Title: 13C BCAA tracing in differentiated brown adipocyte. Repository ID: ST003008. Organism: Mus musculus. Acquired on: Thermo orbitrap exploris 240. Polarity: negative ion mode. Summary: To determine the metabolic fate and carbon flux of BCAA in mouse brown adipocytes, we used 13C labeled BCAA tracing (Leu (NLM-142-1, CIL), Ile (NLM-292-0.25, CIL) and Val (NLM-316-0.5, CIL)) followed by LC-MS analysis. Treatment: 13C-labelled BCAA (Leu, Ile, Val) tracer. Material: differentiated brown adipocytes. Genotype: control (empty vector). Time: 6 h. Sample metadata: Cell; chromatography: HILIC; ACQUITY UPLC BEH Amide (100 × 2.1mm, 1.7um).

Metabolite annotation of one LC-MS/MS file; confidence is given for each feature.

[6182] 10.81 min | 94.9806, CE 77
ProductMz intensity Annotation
  76.9701       100  CHO2S-
  94.9806        68 CH3O3S- (precursor)
  75.9622         2
  59.9673         2
Result: Ion formula CH3O3S-; adduct and structure open. Possibly formed in the source.

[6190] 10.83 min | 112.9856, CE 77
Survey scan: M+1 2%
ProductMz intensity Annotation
  68.9958       100    CF3-
 112.9856        16 C2F3O2- (precursor)
  40.0193         3
  41.0033         1
Result: Ion formula C2F3O2-; adduct and structure open. Class: Carboxylic acids and derivatives. Possibly formed in the source.

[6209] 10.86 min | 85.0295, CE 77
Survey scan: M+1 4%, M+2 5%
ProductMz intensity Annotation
  85.0296       100 C4H5O2- (precursor)
  41.0033        12   C2HO-
  57.0347        11  C3H5O-
  59.0139         9 C2H3O2-
  62.9626         3
Result: Ion C4H5O2-, likely [M-H]- of C4H6O2; structure open.
Possible structures for C4H6O2 [M-H]- (probability): Methacrylic acid, C=C(C)C(=O)O 0.29; But-3-enoic acid, C=CCC(=O)O 0.08; buta-1,3-diene-2,3-diol, C=C(O)C(=C)O 0.08; Vinyl acetate, C=COC(C)=O 0.04; something else 0.51

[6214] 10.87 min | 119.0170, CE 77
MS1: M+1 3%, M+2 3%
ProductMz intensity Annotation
 119.0171       100 C4H7O2S- (precursor)
  76.9701        42  CHO2S-
  94.9806        11
  60.9751        10   CHOS-
  75.9622         5
 101.0064         3 C4H5OS-
  59.9673         2
 117.0014         2
  61.9884         1
 101.9243         1
  73.0296         1
Result: Ion formula probably C4H7O2S-. Class: Sulfonyls.

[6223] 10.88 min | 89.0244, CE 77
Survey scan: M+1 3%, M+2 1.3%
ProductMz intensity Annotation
  89.0244       100 C3H5O3- (precursor)
  43.0190        18  C2H3O-
  59.0139         8 C2H3O2-
  41.0033         4   C2HO-
  71.0138         3 C3H3O2-
  44.9983         2   CHO2-
  58.0060         2
  75.9398         1
  60.9932         1   CHO3-
  55.0248         1
  52.9307         1
Result: Ion formula C3H5O3-; adduct and structure open.

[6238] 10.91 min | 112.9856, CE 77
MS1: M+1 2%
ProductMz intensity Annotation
  68.9958       100    CF3-
 112.9856        17 C2F3O2- (precursor)
  40.0193         4
  41.0033         1
Result: Ion formula C2F3O2-; adduct and structure open. Class: Carboxylic acids and derivatives. Possibly formed in the source.

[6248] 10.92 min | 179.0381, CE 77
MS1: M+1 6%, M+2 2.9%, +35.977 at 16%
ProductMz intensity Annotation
  59.0139       100 C2H3O2-
  76.9700        67  CHO2S-
  87.0089        32 C3H3O3-
  68.9959        24
  99.0088        17 C4H3O3-
 161.0455        17
  85.0297        14 C4H5O2-
  94.9808        13 CH3O3S-
Result: Ion C6H11O4S-; neutral C6H12O4S, RDBE 1; structure open.

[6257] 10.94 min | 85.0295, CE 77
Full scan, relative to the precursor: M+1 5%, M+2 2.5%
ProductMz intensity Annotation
  85.0295       100 C4H5O2- (precursor)
  41.0034        14   C2HO-
  59.0139         9 C2H3O2-
  57.0347         6  C3H5O-
  45.9936         4
  50.9859         3
Result: Ion C4H5O2-, likely [M-H]- of C4H6O2; structure open.
Possible structures for C4H6O2 [M-H]- (probability): Methacrylic acid, C=C(C)C(=O)O 0.15; But-3-enoic acid, C=CCC(=O)O 0.08; buta-1,3-diene-2,3-diol, C=C(O)C(=C)O 0.08; Vinyl acetate, C=COC(C)=O 0.04; something else 0.65

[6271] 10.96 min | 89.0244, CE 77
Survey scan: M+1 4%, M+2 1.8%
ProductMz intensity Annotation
  89.0244       100 C3H5O3- (precursor)
  43.0189        18  C2H3O-
  59.0139         6 C2H3O2-
  41.0033         4   C2HO-
  71.0139         3 C3H3O2-
  44.9982         2   CHO2-
  87.0087         1
  57.9758         1
Result: Ion formula C3H5O3-; adduct and structure open.

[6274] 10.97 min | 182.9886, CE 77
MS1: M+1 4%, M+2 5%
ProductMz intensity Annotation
 112.9857       100 C2F3O2-
  68.9958        76    CF3-
  61.9884         8
  41.9986         5
 112.0047         5
  63.9398         4
  75.0592         4
Result: Ion formula C3HF6O2-; adduct and structure open. Class: Organooxygen compounds.

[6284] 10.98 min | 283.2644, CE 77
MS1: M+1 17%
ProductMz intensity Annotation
 283.2644       100 C18H35O2- (precursor)
  85.0295         5 C4H5O2-
 156.0600         2
 244.8866         2
Result: Ion formula C18H35O2-; adduct and structure open.

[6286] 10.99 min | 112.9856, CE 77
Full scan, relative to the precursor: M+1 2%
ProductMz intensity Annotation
  68.9958       100    CF3-
 112.9856        15 C2F3O2- (precursor)
  40.0193         3
  41.9985         1
  95.9523         1
  41.0034         1
Result: Ion formula C2F3O2-; adduct and structure open. Class: Carboxylic acids and derivatives. Possibly formed in the source.
